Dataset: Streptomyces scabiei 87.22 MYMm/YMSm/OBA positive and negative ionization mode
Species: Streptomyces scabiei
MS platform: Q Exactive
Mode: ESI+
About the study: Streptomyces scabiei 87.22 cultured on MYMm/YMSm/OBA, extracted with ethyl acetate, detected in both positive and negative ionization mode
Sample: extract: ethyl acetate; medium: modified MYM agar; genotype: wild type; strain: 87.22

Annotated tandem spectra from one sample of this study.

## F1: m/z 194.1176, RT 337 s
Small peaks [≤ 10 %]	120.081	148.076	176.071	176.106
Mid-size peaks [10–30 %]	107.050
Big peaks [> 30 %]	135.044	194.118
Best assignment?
Ion formula C11H16NO2+; adduct and structure open.
Peaks: 194.118 C11H16NO2+ (precursor); 148.076 C9H10NO+ (C2H6O lost); 135.044 C8H7O2+ (C3H9N lost); 107.050 C7H7O+ (C4H9NO lost)

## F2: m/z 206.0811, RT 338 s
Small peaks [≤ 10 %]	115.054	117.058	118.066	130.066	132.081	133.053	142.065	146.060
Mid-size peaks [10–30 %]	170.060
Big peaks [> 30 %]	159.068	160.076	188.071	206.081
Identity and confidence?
Ion C11H12NO3+, likely [M+H]+ of C11H11NO3; structure open.
Peaks: 206.081 C11H12NO3+ (precursor); 188.071 C11H10NO2+ (H2O lost); 170.060 C11H8NO+ (2 H2O lost); 160.076 C10H10NO+ (CH2O2 lost); 159.068 C10H9NO+•; 146.060 C9H8NO+ (C2H4O2 lost); 142.065 C10H8N+ (CH2O2 + H2O lost); 132.081 C9H10N+ (C2H2O3 lost)

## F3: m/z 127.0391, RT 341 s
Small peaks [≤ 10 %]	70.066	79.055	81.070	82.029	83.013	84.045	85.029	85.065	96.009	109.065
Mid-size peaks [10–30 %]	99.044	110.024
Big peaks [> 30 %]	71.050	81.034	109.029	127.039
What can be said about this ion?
Ion formula C6H7O3+; adduct and structure open.
Peaks: 127.039 C6H7O3+ (precursor); 109.029 C6H5O2+ (H2O lost); 99.044 C5H7O2+ (CO lost); 85.029 C4H5O2+ (C2H2O lost); 83.013 C4H3O2+ (C2H4O lost); 81.034 C5H5O+ (CH2O2 lost); 71.050 C4H7O+ (C2O2 lost)

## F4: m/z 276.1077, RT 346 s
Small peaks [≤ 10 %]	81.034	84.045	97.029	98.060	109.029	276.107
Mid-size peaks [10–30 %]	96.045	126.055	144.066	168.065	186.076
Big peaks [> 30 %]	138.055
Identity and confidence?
Ion formula C11H18NO7+; adduct and structure open.
Peaks: 276.107 C11H18NO7+ (precursor); 186.076 C8H12NO4+ (C3H6O3 lost); 168.065 C8H10NO3+; 144.066 C6H10NO3+; 138.055 C7H8NO2+; 126.055 C6H8NO2+; 98.060 C5H8NO+; 96.045 C5H6NO+; 84.045 C4H6NO+

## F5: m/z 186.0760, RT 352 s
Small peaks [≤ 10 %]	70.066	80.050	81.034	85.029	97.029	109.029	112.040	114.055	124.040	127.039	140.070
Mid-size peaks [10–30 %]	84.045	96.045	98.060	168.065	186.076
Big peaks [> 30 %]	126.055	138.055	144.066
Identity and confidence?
Ion formula C8H12NO4+; adduct and structure open.
Peaks: 186.076 C8H12NO4+ (precursor); 168.065 C8H10NO3+ (H2O lost); 144.066 C6H10NO3+ (C2H2O lost); 138.055 C7H8NO2+ (CH4O2 lost); 127.039 C6H7O3+ (C2H5NO lost); 126.055 C6H8NO2+ (C2H4O2 lost); 124.040 C6H6NO2+ (C2H6O2 lost); 114.055 C5H8NO2+ (C3H4O2 lost); 112.040 C5H6NO2+ (C3H6O2 lost); 109.029 C6H5O2+ (C2H7NO2 lost); 98.060 C5H8NO+ (C3H4O3 lost); 97.029 C5H5O2+ (C3H7NO2 lost); 96.045 C5H6NO+ (C3H6O3 lost); 84.045 C4H6NO+; 81.034 C5H5O+
Possible structures (probability): 0.30 N-acetylglucosamine, CC(=O)NC1C(O)OC(CO)C(O)C1O as [M+H-2H2O]+; 0.13 N-Acetyl-D-Mannosamine, CC(=O)NC(C=O)C(O)C(O)C(O)CO as [M+H-2H2O]+; 0.09 CC(=O)NC1C2OCC(O2)C(O)C1O as [M+H-H2O]+; 0.08 2-Acetamidoglucal, CC(=O)NC1=COC(CO)C(O)C1O as [M+H-H2O]+; 0.06 CC(=O)NC1=CC(O)C(CO)OC1O as [M+H-H2O]+; 0.34 none of these

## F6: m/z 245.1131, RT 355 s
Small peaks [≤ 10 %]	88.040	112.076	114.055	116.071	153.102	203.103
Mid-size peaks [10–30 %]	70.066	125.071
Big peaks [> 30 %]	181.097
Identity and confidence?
Ion C10H17N2O5+, likely [M+H]+ of C10H16N2O5; structure open.
Peaks: 181.097 C9H13N2O2+ (CH2O2 + H2O lost); 125.071 C6H9N2O+; 116.071 C5H10NO2+; 112.076 C6H10NO+; 70.066 C4H8N+

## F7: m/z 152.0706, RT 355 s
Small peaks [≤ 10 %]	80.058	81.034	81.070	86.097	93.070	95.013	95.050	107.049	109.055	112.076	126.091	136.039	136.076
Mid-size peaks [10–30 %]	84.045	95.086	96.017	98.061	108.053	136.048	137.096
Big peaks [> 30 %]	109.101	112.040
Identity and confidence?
Ion formula C8H10NO2+; adduct and structure open.
Peaks: 136.039 C7H6NO2+ (CH4 lost); 112.040 C5H6NO2+ (C3H4 lost); 107.049 C7H7O+ (CH3NO lost); 98.061 C5H8NO+ (C3H2O lost); 95.050 C6H7O+ (C2H3NO lost); 95.013 C5H3O2+ (C3H7N lost); 93.070 C7H9+ (CHNO2 lost); 84.045 C4H6NO+ (C4H4O lost); 81.070 C6H9+ (C2HNO2 lost); 81.034 C5H5O+ (C3H5NO lost)

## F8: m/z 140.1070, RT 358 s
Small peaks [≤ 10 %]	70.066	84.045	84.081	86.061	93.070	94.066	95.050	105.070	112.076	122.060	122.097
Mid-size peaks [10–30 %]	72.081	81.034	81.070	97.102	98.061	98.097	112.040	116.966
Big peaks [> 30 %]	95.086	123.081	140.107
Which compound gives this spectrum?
Ion formula C8H14NO+; adduct and structure open.
Peaks: 140.107 C8H14NO+ (precursor); 123.081 C8H11O+ (NH3 lost); 122.097 C8H12N+ (H2O lost); 112.076 C6H10NO+ (C2H4 lost); 98.097 C6H12N+ (C2H2O lost); 98.061 C5H8NO+ (C3H6 lost); 97.102 C7H13+ (HNCO lost); 95.086 C7H11+ (CH3NO lost); 93.070 C7H9+ (CH5NO lost); 84.045 C4H6NO+ (C4H8 lost); 81.070 C6H9+ (C2H5NO lost); 81.034 C5H5O+ (C3H9N lost); 72.081 C4H10N+ (C4H4O lost)

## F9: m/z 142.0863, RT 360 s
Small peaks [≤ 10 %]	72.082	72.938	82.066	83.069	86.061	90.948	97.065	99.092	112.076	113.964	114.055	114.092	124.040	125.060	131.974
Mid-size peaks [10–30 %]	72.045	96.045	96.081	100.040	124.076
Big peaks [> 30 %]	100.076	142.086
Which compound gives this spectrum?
Ion formula C7H12NO2+; adduct and structure open.
Peaks: 142.086 C7H12NO2+ (precursor); 125.060 C7H9O2+ (NH3 lost); 124.076 C7H10NO+ (H2O lost); 114.092 C6H12NO+ (CO lost); 114.055 C5H8NO2+ (C2H4 lost); 100.076 C5H10NO+ (C2H2O lost); 100.040 C4H6NO2+ (C3H6 lost); 97.065 C6H9O+ (CH3NO lost); 96.081 C6H10N+ (CH2O2 lost); 96.045 C5H6NO+ (C2H6O lost); 72.045 C3H6NO+ (C4H6O lost)

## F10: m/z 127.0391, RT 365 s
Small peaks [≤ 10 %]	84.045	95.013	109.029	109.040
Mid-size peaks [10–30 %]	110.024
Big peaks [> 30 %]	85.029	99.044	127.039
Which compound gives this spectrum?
Ion formula C6H7O3+; adduct and structure open.
Peaks: 127.039 C6H7O3+ (precursor); 99.044 C5H7O2+ (CO lost); 95.013 C5H3O2+ (CH4O lost); 85.029 C4H5O2+ (C2H2O lost)

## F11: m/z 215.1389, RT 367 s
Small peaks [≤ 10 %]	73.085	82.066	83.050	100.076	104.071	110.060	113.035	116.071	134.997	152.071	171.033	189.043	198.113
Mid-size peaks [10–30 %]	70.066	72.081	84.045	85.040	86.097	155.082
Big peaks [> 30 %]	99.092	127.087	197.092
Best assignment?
Ion C10H19N2O3+, likely [M+H]+ of C10H18N2O3; structure open. Likely class: Carboxylic acids and derivatives.
Peaks: 198.113 C10H16NO3+ (NH3 lost); 155.082 C7H11N2O2+ (C3H8O lost); 152.071 C8H10NO2+ (C2H9NO lost); 127.087 C6H11N2O+ (C4H8O2 lost); 116.071 C5H10NO2+ (C5H9NO lost); 113.035 C4H5N2O2+; 110.060 C6H8NO+; 104.071 C4H10NO2+; 100.076 C5H10NO+; 99.092 C5H11N2+; 86.097 C5H12N+; 85.040 C3H5N2O+; 84.045 C4H6NO+; 83.050 C5H7O+; 82.066 C5H8N+; 72.081 C4H10N+; 70.066 C4H8N+

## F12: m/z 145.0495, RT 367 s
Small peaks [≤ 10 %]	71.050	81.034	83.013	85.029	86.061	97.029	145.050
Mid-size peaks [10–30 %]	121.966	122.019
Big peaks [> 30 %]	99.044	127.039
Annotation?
Ion formula C6H9O4+; adduct and structure open.
Peaks: 145.050 C6H9O4+ (precursor); 127.039 C6H7O3+ (H2O lost); 99.044 C5H7O2+ (CH2O2 lost); 97.029 C5H5O2+ (CH4O2 lost); 85.029 C4H5O2+ (C2H4O2 lost); 71.050 C4H7O+ (C2H2O3 lost)

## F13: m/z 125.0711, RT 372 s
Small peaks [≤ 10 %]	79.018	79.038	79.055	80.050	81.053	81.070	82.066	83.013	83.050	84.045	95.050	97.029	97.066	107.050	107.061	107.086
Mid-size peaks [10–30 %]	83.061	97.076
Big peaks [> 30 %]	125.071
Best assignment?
Ion formula C6H9N2O+; adduct and structure open.
Peaks: 125.071 C6H9N2O+ (precursor); 107.061 C6H7N2+ (H2O lost); 97.076 C5H9N2+ (CO lost); 84.045 C4H6NO+ (C2H3N lost); 83.061 C4H7N2+ (C2H2O lost); 83.050 C5H7O+ (CH2N2 lost); 82.066 C5H8N+ (HNCO lost); 80.050 C5H6N+ (CH3NO lost); 79.018 C5H3O+ (CH6N2 lost)

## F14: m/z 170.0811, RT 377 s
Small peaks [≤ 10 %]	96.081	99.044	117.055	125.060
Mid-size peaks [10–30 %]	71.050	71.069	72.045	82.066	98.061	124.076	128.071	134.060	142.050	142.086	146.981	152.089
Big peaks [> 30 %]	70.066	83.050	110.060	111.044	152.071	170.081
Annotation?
Ion C8H12NO3+, likely [M+H]+ of C8H11NO3; structure open.
Peaks: 170.081 C8H12NO3+ (precursor); 152.071 C8H10NO2+ (H2O lost); 142.086 C7H12NO2+ (CO lost); 142.050 C6H8NO3+ (C2H4 lost); 134.060 C8H8NO+ (2 H2O lost); 128.071 C6H10NO2+ (C2H2O lost); 125.060 C7H9O2+ (CH3NO lost); 124.076 C7H10NO+ (CH2O2 lost); 117.055 C5H9O3+ (C3H3N lost); 111.044 C6H7O2+ (C2H5NO lost); 110.060 C6H8NO+ (C2H4O2 lost); 99.044 C5H7O2+ (C3H5NO lost); 98.061 C5H8NO+ (C3H4O2 lost); 96.081 C6H10N+ (C2H2O3 lost); 83.050 C5H7O+ (C3H5NO2 lost); 82.066 C5H8N+ (C3H4O3 lost); 72.045 C3H6NO+ (C5H6O2 lost); 71.050 C4H7O+ (C4H5NO2 lost); 70.066 C4H8N+
Possible structures for C8H11NO3 [M+H]+ (probability): 0.10 CC(=O)NCc1ccc(CO)o1 (in silico); 0.90 none of these

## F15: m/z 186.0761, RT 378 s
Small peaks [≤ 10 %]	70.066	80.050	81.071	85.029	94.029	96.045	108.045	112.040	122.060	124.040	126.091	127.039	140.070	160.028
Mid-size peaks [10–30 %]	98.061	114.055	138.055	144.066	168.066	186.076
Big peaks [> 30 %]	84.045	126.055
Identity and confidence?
Ion formula C8H12NO4+; adduct and structure open.
Peaks: 186.076 C8H12NO4+ (precursor); 168.066 C8H10NO3+ (H2O lost); 144.066 C6H10NO3+ (C2H2O lost); 140.070 C7H10NO2+ (CH2O2 lost); 138.055 C7H8NO2+ (CH4O2 lost); 126.055 C6H8NO2+ (C2H4O2 lost); 124.040 C6H6NO2+ (C2H6O2 lost); 114.055 C5H8NO2+ (C3H4O2 lost); 112.040 C5H6NO2+ (C3H6O2 lost); 98.061 C5H8NO+ (C3H4O3 lost); 96.045 C5H6NO+ (C3H6O3 lost); 94.029 C5H4NO+ (C3H8O3 lost); 85.029 C4H5O2+; 84.045 C4H6NO+; 80.050 C5H6N+; 70.066 C4H8N+

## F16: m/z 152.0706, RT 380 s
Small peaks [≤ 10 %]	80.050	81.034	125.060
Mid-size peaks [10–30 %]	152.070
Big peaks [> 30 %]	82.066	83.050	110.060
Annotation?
Ion formula C8H10NO2+; adduct and structure open.
Peaks: 152.070 C8H10NO2+ (precursor); 110.060 C6H8NO+ (C2H2O lost); 83.050 C5H7O+ (C3H3NO lost); 82.066 C5H8N+ (C3H2O2 lost)

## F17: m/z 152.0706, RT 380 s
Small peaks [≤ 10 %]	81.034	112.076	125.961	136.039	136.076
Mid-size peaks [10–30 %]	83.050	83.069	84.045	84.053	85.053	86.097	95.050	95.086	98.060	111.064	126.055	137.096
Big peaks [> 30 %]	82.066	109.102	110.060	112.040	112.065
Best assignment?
Ion formula C8H10NO2+; adduct and structure open.
Peaks: 136.039 C7H6NO2+ (CH4 lost); 126.055 C6H8NO2+ (C2H2 lost); 112.040 C5H6NO2+ (C3H4 lost); 110.060 C6H8NO+ (C2H2O lost); 98.060 C5H8NO+ (C3H2O lost); 95.050 C6H7O+ (C2H3NO lost); 84.045 C4H6NO+ (C4H4O lost); 83.050 C5H7O+ (C3H3NO lost); 82.066 C5H8N+ (C3H2O2 lost); 81.034 C5H5O+ (C3H5NO lost)

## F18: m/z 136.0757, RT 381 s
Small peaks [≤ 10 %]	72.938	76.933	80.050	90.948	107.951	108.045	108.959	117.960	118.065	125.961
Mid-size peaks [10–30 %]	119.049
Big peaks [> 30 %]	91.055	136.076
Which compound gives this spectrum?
Ion formula C8H10NO+; adduct and structure open.
Peaks: 136.076 C8H10NO+ (precursor); 119.049 C8H7O+ (NH3 lost); 91.055 C7H7+ (CH3NO lost)

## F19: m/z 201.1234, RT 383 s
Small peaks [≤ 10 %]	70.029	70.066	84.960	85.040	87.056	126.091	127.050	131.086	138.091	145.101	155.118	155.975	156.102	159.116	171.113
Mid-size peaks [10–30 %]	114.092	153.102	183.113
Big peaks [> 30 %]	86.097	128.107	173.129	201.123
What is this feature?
Ion formula C9H17N2O3+; adduct and structure open.
Peaks: 201.123 C9H17N2O3+ (precursor); 183.113 C9H15N2O2+ (H2O lost); 173.129 C8H17N2O2+ (CO lost); 156.102 C8H14NO2+ (CH3NO lost); 153.102 C8H13N2O+ (CH4O2 lost); 128.107 C7H14NO+ (C2H3NO2 lost); 114.092 C6H12NO+ (C3H5NO2 lost); 87.056 C3H7N2O+; 86.097 C5H12N+

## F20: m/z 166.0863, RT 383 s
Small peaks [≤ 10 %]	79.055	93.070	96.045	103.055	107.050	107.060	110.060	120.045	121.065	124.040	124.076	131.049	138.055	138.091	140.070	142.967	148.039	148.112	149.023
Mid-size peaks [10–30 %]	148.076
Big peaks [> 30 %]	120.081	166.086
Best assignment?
Ion formula C9H12NO2+; adduct and structure open. Possibly formed in the source.
Peaks: 166.086 C9H12NO2+ (precursor); 148.076 C9H10NO+ (H2O lost); 140.070 C7H10NO2+ (C2H2 lost); 138.091 C8H12NO+ (CO lost); 138.055 C7H8NO2+ (C2H4 lost); 124.076 C7H10NO+ (C2H2O lost); 124.040 C6H6NO2+ (C3H6 lost); 121.065 C8H9O+ (CH3NO lost); 120.081 C8H10N+ (CH2O2 lost); 110.060 C6H8NO+ (C3H4O lost); 107.050 C7H7O+ (C2H5NO lost); 103.055 C8H7+ (CH5NO2 lost); 96.045 C5H6NO+ (C4H6O lost); 93.070 C7H9+ (C2H3NO2 lost)
